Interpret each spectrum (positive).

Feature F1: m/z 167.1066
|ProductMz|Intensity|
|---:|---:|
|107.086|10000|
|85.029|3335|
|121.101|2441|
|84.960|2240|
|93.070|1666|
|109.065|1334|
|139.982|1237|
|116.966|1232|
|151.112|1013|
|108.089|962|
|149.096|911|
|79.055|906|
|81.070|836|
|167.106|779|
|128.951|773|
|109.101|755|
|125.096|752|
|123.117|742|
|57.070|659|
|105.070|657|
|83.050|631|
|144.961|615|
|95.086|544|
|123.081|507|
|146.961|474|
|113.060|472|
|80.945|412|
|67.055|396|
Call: Composition C10H15O2+; not identified further. Observed at 2.8 min.
Annotated peaks: 57.070 C4H9+ | 79.055 C6H7+ (loss of C4H8O2) | 81.070 C6H9+ (loss of C4H6O2) | 83.050 C5H7O+ (loss of C5H8O) | 85.029 C4H5O2+ (loss of C6H10) | 93.070 C7H9+ (loss of C3H6O2) | 95.086 C7H11+ (loss of C3H4O2) | 105.070 C8H9+ (loss of C2H6O2) | 107.086 C8H11+ (loss of C2H4O2) | 109.065 C7H9O+ (loss of C3H6O) | 109.101 C8H13+ (loss of C2H2O2) | 113.060 C6H9O2+ (loss of C4H6) | 123.081 C8H11O+ (loss of C2H4O) | 123.117 C9H15+ (loss of CO2) | 125.096 C8H13O+ (loss of C2H2O) | 167.106 precursor

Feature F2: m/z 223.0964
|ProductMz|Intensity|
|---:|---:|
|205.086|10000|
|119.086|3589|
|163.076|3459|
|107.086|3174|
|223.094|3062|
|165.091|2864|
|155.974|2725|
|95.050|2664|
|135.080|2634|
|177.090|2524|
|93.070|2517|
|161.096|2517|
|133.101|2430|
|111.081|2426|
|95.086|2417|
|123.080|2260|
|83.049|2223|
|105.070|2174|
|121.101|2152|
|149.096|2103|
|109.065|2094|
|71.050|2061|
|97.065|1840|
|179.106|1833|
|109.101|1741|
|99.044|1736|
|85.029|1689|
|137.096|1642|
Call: Composition C12H15O4+; not identified further. Observed at 2.6 min.
Annotated peaks: 71.050 C4H7O+ | 83.049 C5H7O+ | 85.029 C4H5O2+ | 93.070 C7H9+ | 95.050 C6H7O+ | 95.086 C7H11+ | 97.065 C6H9O+ | 99.044 C5H7O2+ | 105.070 C8H9+ | 107.086 C8H11+ | 109.065 C7H9O+ | 109.101 C8H13+ | 111.081 C7H11O+ | 119.086 C9H11+ | 123.080 C8H11O+ | 135.080 C9H11O+ (loss of C3H4O3) | 137.096 C9H13O+ (loss of C3H2O3) | 161.096 C11H13O+ (loss of CH2O3) | 163.076 C10H11O2+ (loss of C2H4O2) | 165.091 C10H13O2+ (loss of C2H2O2) | 177.090 C11H13O2+ (loss of CH2O2) | 179.106 C11H15O2+ (loss of CO2) | 205.086 C12H13O3+ (loss of H2O)

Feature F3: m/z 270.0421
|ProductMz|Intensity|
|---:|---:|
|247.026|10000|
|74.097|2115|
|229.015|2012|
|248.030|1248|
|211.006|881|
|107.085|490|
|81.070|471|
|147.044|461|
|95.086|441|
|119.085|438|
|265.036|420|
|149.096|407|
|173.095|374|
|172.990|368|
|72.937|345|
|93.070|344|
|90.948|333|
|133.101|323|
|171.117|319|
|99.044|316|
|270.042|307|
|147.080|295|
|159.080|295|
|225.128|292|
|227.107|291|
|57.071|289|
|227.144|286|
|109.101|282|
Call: No annotation. Observed at 2.6 min.

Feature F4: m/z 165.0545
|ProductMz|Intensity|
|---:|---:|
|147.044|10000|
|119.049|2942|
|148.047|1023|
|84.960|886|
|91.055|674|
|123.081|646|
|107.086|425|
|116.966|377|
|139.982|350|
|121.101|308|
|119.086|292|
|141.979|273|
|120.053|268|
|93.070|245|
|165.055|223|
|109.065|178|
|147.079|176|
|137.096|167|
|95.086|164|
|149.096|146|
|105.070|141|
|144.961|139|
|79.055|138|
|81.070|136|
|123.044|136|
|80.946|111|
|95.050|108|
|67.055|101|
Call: Composition C9H9O3+; not identified further. Observed at 2.6 min.
Annotated peaks: 91.055 C7H7+ (loss of C2H2O3) | 119.049 C8H7O+ (loss of CH2O2) | 147.044 C9H7O2+ (loss of H2O) | 165.055 precursor

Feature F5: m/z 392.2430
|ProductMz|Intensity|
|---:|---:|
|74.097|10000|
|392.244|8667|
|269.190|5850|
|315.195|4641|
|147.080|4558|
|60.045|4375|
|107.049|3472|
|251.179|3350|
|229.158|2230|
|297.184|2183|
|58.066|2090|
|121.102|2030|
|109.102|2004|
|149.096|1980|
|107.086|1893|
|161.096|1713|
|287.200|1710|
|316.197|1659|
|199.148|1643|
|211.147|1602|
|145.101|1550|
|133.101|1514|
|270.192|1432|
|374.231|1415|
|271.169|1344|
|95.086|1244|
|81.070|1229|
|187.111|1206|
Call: Composition C22H34NO5+; not identified further. Likely class: Prenol lipids. Observed at 2.8 min.
Annotated peaks: 81.070 C6H9+ | 95.086 C7H11+ | 107.049 C7H7O+ | 107.086 C8H11+ | 109.102 C8H13+ | 161.096 C11H13O+ | 187.111 C13H15O+ | 199.148 C15H19+ | 211.147 C16H19+ | 229.158 C16H21O+ | 251.179 C19H23+ | 269.190 C19H25O+ | 287.200 C19H27O2+ | 297.184 C20H25O2+ (loss of C2H9NO3) | 392.244 precursor

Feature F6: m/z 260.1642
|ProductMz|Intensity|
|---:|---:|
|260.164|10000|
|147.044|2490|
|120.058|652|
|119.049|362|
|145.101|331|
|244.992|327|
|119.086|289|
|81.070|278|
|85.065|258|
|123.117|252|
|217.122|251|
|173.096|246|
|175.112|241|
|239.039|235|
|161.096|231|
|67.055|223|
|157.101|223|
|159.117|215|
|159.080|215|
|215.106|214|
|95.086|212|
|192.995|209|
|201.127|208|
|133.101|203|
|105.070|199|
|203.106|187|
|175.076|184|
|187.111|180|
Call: Composition C16H22NO2+; not identified further. Observed at 2.6 min.
Annotated peaks: 67.055 C5H7+ | 81.070 C6H9+ | 85.065 C5H9O+ | 95.086 C7H11+ | 105.070 C8H9+ | 119.049 C8H7O+ | 119.086 C9H11+ | 120.058 C8H8O+• | 123.117 C9H15+ | 147.044 C9H7O2+ | 159.080 C11H11O+ | 161.096 C11H13O+ (loss of C5H9NO) | 173.096 C12H13O+ (loss of C4H9NO) | 175.076 C11H11O2+ (loss of C5H11N) | 175.112 C12H15O+ (loss of C4H7NO) | 187.111 C13H15O+ (loss of C3H7NO) | 201.127 C14H17O+ (loss of C2H5NO) | 203.106 C13H15O2+ (loss of C3H7N) | 215.106 C14H15O2+ (loss of C2H7N) | 217.122 C14H17O2+ (loss of C2H5N) | 260.164 precursor

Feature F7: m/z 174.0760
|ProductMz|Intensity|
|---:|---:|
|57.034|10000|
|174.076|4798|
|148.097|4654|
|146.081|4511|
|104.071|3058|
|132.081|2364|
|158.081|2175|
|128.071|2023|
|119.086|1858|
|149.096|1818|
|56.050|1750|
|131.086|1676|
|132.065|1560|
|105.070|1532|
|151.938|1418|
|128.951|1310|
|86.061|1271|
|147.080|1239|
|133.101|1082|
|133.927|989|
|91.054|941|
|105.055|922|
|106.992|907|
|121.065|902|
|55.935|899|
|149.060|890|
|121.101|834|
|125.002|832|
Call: Composition C7H12NO4+; not identified further. Observed at 2.6 min.
Annotated peaks: 56.050 C3H6N+ | 57.034 C3H5O+ | 86.061 C4H8NO+ (loss of C3H4O3) | 104.071 C4H10NO2+ (loss of C3H2O2) | 105.055 C4H9O3+ (loss of C3H3NO) | 128.071 C6H10NO2+ (loss of CH2O2) | 132.065 C5H10NO3+ (loss of C2H2O) | 146.081 C6H12NO3+ (loss of CO) | 174.076 precursor

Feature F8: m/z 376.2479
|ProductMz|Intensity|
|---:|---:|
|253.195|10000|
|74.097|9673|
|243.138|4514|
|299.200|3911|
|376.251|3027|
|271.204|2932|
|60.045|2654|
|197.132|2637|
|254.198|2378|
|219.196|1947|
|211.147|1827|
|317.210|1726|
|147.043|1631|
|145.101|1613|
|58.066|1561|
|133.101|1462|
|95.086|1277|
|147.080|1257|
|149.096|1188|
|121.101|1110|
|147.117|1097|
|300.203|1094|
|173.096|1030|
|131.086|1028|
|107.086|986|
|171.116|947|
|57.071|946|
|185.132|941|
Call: Composition C22H34NO4+; not identified further. Likely class: Prenol lipids. Observed at 2.6 min.
Annotated peaks: 57.071 C4H9+ | 95.086 C7H11+ | 107.086 C8H11+ | 147.043 C9H7O2+ | 173.096 C12H13O+ | 185.132 C14H17+ | 197.132 C15H17+ | 211.147 C16H19+ | 219.196 C12H27O3+ | 243.138 C16H19O2+ | 253.195 C19H25+ | 299.200 C20H27O2+ (loss of C2H7NO2) | 376.251 precursor

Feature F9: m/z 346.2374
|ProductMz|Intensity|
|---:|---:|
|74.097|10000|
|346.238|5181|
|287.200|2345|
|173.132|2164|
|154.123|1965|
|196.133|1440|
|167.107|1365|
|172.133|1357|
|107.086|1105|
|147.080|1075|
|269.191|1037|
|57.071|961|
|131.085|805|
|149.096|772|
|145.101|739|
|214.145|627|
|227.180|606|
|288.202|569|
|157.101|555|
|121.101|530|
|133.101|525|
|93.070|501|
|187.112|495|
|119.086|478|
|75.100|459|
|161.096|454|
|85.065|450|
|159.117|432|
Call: Composition C21H32NO3+; not identified further. Observed at 2.7 min.
Annotated peaks: 57.071 C4H9+ | 74.097 C4H12N+ | 85.065 C5H9O+ | 93.070 C7H9+ | 107.086 C8H11+ | 119.086 C9H11+ | 154.123 C9H16NO+ | 161.096 C11H13O+ | 167.107 C10H15O2+ | 172.133 C9H18NO2+ | 187.112 C13H15O+ | 196.133 C11H18NO2+ | 227.180 C17H23+ | 269.191 C19H25O+ (loss of C2H7NO2) | 346.238 precursor

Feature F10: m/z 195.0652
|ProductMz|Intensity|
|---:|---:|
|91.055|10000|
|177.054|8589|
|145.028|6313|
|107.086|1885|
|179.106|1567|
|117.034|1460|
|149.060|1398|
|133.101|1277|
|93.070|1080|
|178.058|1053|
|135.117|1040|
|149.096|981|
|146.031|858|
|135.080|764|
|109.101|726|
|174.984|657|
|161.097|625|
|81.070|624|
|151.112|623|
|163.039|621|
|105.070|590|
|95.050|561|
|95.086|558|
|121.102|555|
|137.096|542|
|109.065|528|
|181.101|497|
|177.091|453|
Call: Composition C10H11O4+; not identified further. Observed at 2.8 min.
Annotated peaks: 81.070 C6H9+ | 91.055 C7H7+ | 93.070 C7H9+ | 95.050 C6H7O+ | 95.086 C7H11+ (loss of C3O4) | 105.070 C8H9+ (loss of C2H2O4) | 107.086 C8H11+ (loss of C2O4) | 109.065 C7H9O+ (loss of C3H2O3) | 117.034 C8H5O+ (loss of C2H6O3) | 145.028 C9H5O2+ (loss of CH6O2) | 149.060 C9H9O2+ (loss of CH2O2) | 163.039 C9H7O3+ (loss of CH4O) | 177.054 C10H9O3+ (loss of H2O)

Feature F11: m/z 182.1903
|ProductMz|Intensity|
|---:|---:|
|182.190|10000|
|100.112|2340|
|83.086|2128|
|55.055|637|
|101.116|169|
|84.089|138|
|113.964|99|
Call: Composition C12H24N+; not identified further. Likely class: Organonitrogen compounds. Observed at 2.6 min.
Annotated peaks: 55.055 C4H7+ | 83.086 C6H11+ (loss of C6H13N) | 100.112 C6H14N+ (loss of C6H10) | 182.190 precursor

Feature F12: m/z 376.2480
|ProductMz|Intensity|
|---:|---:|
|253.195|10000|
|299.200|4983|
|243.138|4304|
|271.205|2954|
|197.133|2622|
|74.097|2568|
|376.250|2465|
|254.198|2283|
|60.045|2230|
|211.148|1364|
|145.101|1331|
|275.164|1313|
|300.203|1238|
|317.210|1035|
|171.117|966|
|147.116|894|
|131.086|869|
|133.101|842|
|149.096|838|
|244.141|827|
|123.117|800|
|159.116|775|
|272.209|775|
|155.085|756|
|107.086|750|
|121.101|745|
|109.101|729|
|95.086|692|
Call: Composition C22H34NO4+; not identified further. Likely class: Prenol lipids. Observed at 2.8 min.
Annotated peaks: 95.086 C7H11+ | 107.086 C8H11+ | 109.101 C8H13+ | 123.117 C9H15+ | 155.085 C12H11+ | 197.133 C15H17+ | 211.148 C16H19+ | 243.138 C16H19O2+ | 253.195 C19H25+ | 271.205 C19H27O+ | 275.164 C17H23O3+ | 299.200 C20H27O2+ (loss of C2H7NO2) | 376.250 precursor

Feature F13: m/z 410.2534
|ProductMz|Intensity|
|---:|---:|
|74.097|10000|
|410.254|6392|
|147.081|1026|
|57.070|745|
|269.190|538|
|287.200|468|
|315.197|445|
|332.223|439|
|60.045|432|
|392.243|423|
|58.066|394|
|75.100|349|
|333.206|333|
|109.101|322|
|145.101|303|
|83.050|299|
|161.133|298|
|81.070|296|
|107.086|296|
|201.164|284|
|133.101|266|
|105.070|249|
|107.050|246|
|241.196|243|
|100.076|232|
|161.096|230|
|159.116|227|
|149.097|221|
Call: Composition C22H36NO6+; not identified further. Observed at 2.7 min.
Annotated peaks: 57.070 C4H9+ | 60.045 C2H6NO+ | 74.097 C4H12N+ | 269.190 C19H25O+ | 287.200 C19H27O2+ | 315.197 C20H27O3+ (loss of C2H9NO3) | 332.223 C20H30NO3+ (loss of C2H6O3) | 392.243 C22H34NO5+ (loss of H2O) | 410.254 precursor

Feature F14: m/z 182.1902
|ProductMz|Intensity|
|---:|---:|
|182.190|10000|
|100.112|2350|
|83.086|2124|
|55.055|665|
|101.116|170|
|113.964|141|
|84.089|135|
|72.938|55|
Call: Composition C12H24N+; not identified further. Likely class: Organonitrogen compounds. Observed at 2.7 min.
Annotated peaks: 55.055 C4H7+ | 83.086 C6H11+ (loss of C6H13N) | 100.112 C6H14N+ (loss of C6H10) | 182.190 precursor

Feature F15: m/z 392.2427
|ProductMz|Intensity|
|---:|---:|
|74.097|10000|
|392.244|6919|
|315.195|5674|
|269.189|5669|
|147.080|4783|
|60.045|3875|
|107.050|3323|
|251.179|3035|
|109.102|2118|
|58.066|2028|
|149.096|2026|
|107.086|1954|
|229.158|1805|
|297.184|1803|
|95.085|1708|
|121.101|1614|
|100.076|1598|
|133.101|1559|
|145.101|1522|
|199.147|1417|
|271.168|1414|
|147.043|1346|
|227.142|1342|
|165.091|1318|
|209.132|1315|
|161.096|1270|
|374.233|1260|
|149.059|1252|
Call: Composition C22H34NO5+; not identified further. Likely class: Prenol lipids. Observed at 2.6 min.
Annotated peaks: 95.085 C7H11+ | 107.050 C7H7O+ | 107.086 C8H11+ | 109.102 C8H13+ | 147.043 C9H7O2+ | 149.059 C9H9O2+ | 161.096 C11H13O+ | 165.091 C10H13O2+ | 199.147 C15H19+ | 209.132 C16H17+ | 229.158 C16H21O+ | 251.179 C19H23+ | 315.195 C20H27O3+ (loss of C2H7NO2) | 374.233 C22H32NO4+ (loss of H2O) | 392.244 precursor

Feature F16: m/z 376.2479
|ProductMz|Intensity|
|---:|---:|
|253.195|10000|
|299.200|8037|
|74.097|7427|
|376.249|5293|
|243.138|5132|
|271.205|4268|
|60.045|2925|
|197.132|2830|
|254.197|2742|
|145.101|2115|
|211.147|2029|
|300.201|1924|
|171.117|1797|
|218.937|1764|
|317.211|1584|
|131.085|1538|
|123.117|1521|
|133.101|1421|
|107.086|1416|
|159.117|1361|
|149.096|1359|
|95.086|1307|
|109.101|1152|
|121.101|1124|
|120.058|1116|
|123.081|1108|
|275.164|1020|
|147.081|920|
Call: Composition C22H34NO4+; not identified further. Likely class: Prenol lipids. Observed at 2.7 min.
Annotated peaks: 95.086 C7H11+ | 107.086 C8H11+ | 109.101 C8H13+ | 120.058 C8H8O+• | 123.081 C8H11O+ | 123.117 C9H15+ | 197.132 C15H17+ | 243.138 C16H19O2+ | 253.195 C19H25+ | 275.164 C17H23O3+ | 299.200 C20H27O2+ (loss of C2H7NO2) | 317.211 C20H29O3+ (loss of C2H5NO) | 376.249 precursor

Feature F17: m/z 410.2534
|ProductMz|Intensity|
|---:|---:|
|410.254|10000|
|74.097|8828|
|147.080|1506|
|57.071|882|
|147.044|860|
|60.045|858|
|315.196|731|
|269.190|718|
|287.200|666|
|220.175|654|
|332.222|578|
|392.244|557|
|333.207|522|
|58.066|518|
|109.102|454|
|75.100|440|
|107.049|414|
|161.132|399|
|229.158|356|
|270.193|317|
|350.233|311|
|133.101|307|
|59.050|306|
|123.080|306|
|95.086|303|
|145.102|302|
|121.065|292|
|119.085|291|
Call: Composition C22H36NO6+; not identified further. Observed at 2.6 min.
Annotated peaks: 57.071 C4H9+ | 58.066 C3H8N+ | 60.045 C2H6NO+ | 74.097 C4H12N+ | 107.049 C7H7O+ | 109.102 C8H13+ | 147.044 C9H7O2+ | 161.132 C12H17+ | 229.158 C16H21O+ | 269.190 C19H25O+ | 287.200 C19H27O2+ | 315.196 C20H27O3+ (loss of C2H9NO3) | 332.222 C20H30NO3+ (loss of C2H6O3) | 333.207 C20H29O4+ (loss of C2H7NO2) | 392.244 C22H34NO5+ (loss of H2O) | 410.254 precursor

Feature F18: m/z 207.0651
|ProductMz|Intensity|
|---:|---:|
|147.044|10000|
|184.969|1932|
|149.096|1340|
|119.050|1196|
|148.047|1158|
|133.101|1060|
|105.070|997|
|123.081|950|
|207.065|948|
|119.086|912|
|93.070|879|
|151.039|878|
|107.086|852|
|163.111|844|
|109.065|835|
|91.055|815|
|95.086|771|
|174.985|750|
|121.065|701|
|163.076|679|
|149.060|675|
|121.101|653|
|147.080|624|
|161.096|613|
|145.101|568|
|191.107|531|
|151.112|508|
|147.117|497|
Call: Composition C11H11O4+; not identified further. Observed at 2.5 min.
Annotated peaks: 91.055 C7H7+ | 93.070 C7H9+ | 105.070 C8H9+ | 107.086 C8H11+ (loss of C3O4) | 109.065 C7H9O+ (loss of C4H2O3) | 119.050 C8H7O+ (loss of C3H4O3) | 119.086 C9H11+ (loss of C2O4) | 121.065 C8H9O+ (loss of C3H2O3) | 123.081 C8H11O+ (loss of C3O3) | 147.044 C9H7O2+ (loss of C2H4O2) | 149.060 C9H9O2+ (loss of C2H2O2) | 151.039 C8H7O3+ (loss of C3H4O) | 163.076 C10H11O2+ (loss of CO2) | 207.065 precursor

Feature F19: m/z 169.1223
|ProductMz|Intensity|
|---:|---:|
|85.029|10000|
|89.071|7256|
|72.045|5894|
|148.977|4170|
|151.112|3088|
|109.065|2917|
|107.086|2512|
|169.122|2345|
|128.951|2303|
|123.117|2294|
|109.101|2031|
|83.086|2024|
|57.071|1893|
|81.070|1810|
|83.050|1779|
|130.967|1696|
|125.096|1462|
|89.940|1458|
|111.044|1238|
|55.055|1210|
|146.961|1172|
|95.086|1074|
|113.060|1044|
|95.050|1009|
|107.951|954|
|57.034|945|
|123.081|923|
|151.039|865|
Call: Composition C10H17O2+; not identified further. Observed at 2.8 min.
Annotated peaks: 55.055 C4H7+ | 57.034 C3H5O+ | 57.071 C4H9+ | 81.070 C6H9+ (loss of C4H8O2) | 83.050 C5H7O+ (loss of C5H10O) | 83.086 C6H11+ (loss of C4H6O2) | 85.029 C4H5O2+ (loss of C6H12) | 95.050 C6H7O+ (loss of C4H10O) | 95.086 C7H11+ (loss of C3H6O2) | 107.086 C8H11+ (loss of C2H6O2) | 109.065 C7H9O+ (loss of C3H8O) | 109.101 C8H13+ (loss of C2H4O2) | 111.044 C6H7O2+ (loss of C4H10) | 113.060 C6H9O2+ (loss of C4H8) | 123.081 C8H11O+ (loss of C2H6O) | 123.117 C9H15+ (loss of CH2O2) | 125.096 C8H13O+ (loss of C2H4O) | 151.112 C10H15O+ (loss of H2O) | 169.122 precursor
Candidates for C10H16O2 [M+H]+, with the chance of each: Massoia lactone, CCCCCC1CC=CC(=O)O1 (0.24) | something else (0.76)

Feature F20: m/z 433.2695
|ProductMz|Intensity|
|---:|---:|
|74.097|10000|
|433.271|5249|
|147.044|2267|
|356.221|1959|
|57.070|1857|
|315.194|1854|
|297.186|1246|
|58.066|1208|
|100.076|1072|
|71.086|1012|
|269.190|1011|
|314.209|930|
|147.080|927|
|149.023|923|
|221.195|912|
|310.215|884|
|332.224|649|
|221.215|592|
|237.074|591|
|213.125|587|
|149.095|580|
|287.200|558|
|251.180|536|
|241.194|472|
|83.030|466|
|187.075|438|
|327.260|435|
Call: Composition C24H37N2O5+; not identified further. This ion alone may not settle the call. Observed at 2.6 min.
Annotated peaks: 57.070 C4H9+ | 58.066 C3H8N+ | 71.086 C5H11+ | 74.097 C4H12N+ | 100.076 C5H10NO+ | 147.044 C9H7O2+ | 149.023 C8H5O3+ | 187.075 C12H11O2+ | 213.125 C10H17N2O3+ | 251.180 C19H23+ | 269.190 C19H25O+ | 297.186 C20H25O2+ | 433.271 precursor

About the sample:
Source given for the study: environmental samples
MS platform: Q Exactive HF
Preparation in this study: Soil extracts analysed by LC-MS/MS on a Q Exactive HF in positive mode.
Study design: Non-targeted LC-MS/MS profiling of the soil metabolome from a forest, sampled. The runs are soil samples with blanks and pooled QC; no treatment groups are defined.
Method: positive mode LC-MS/MS, Q Exactive HF
Material: forest soil
Setting: forest
Project: Tuebingen Forest Soil Meta-Metabolome
